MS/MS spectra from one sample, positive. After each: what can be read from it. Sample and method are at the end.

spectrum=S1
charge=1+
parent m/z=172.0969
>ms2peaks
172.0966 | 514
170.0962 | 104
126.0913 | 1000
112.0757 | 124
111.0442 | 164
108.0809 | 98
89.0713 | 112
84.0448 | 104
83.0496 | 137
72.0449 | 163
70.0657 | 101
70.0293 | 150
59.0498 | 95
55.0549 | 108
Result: C8H14NO3+; most likely C8H13NO3 as [M+H]+. No structure assigned. Retention time: 106 s.
Peaks:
  55.0549 C4H7+
  59.0498 C3H7O+
  70.0293 C3H4NO+
  70.0657 C4H8N+
  72.0449 C3H6NO+
  83.0496 C5H7O+
  84.0448 C4H6NO+
  108.0809 C7H10N+
  111.0442 C6H7O2+
  112.0757 C6H10NO+
  126.0913 C7H12NO+
  172.0966 C8H14NO3+ precursor

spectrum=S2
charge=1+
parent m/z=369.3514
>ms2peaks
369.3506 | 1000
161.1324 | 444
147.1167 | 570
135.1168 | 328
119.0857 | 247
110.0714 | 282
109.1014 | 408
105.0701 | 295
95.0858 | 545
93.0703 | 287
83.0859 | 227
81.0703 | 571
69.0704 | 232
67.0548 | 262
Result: The ion is best explained as C27H45+. Retention time: 108 s.
Peaks:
  67.0548 C5H7+
  69.0704 C5H9+
  81.0703 C6H9+
  83.0859 C6H11+
  93.0703 C7H9+
  95.0858 C7H11+
  105.0701 C8H9+
  109.1014 C8H13+
  119.0857 C9H11+
  135.1168 C10H15+
  147.1167 C11H15+
  161.1324 C12H17+
  369.3506 C27H45+ precursor

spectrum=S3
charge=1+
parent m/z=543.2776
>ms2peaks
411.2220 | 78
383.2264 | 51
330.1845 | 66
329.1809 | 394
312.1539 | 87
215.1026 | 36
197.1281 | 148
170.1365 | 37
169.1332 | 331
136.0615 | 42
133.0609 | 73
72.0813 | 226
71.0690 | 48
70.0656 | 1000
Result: C23H39N6O9+; most likely C23H38N6O9 as [M+H]+. No structure assigned. Class: Polypeptides. Retention time: 113 s.
Ranked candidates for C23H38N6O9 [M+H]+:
  CC(C)C(N)C(=O)NC(CC(=O)O)C(=O)N1CCCC1C(=O)NC(C(=O)NC(CC(N)=O)C(=O)O)C(C)C (in silico): 20%
  none of these: 80%
Peaks:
  70.0656 C4H8N+
  72.0813 C4H10N+
  133.0609 C4H9N2O3+
  169.1332 C9H17N2O+
  197.1281 C10H17N2O2+

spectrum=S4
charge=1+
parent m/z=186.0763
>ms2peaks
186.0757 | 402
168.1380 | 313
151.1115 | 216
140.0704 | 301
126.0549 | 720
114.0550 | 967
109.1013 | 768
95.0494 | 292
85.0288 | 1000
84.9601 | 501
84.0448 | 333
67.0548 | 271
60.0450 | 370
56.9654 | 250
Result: Composition C8H12NO4+; not identified further. Retention time: 116 s.
Peaks:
  60.0450 C2H6NO+
  67.0548 C5H7+
  84.0448 C4H6NO+
  85.0288 C4H5O2+
  95.0494 C6H7O+
  114.0550 C5H8NO2+
  126.0549 C6H8NO2+
  140.0704 C7H10NO2+
  186.0757 C8H12NO4+ precursor

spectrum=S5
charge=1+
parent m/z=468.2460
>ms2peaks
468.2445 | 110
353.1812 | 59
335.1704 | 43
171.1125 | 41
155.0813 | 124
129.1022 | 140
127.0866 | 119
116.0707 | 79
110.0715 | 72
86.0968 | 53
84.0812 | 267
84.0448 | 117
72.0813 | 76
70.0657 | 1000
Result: C21H34N5O7+; most likely C21H33N5O7 as [M+H]+. No structure assigned. Class: Polypeptides. Retention time: 121 s.
Ranked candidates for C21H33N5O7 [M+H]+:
  CC(O)C(NC(=O)C1CCCN1C(=O)CNC(=O)C1CCCN1)C(=O)N1CCCC1C(=O)O (in silico): 19%
  none of these: 81%
Peaks:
  70.0657 C4H8N+
  72.0813 C4H10N+
  84.0448 C4H6NO+
  84.0812 C5H10N+
  86.0968 C5H12N+
  110.0715 C5H8N3+
  116.0707 C5H10NO2+
  127.0866 C6H11N2O+
  129.1022 C6H13N2O+
  155.0813 C7H11N2O2+
  171.1125 C8H15N2O2+
  335.1704 C16H23N4O4+
  353.1812 C16H25N4O5+
  468.2445 C21H34N5O7+ precursor

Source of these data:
Source: Mus musculus
MS platform: Q Exactive Plus
Study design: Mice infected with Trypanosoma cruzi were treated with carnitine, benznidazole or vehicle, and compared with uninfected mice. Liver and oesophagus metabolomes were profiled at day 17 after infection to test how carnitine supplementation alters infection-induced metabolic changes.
Time: 17 days after infection
Health: acute Chagas disease
Treatment: infected, benznidazole
Strain: C3H/HeJ
Method: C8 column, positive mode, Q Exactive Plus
Material: liver
Title: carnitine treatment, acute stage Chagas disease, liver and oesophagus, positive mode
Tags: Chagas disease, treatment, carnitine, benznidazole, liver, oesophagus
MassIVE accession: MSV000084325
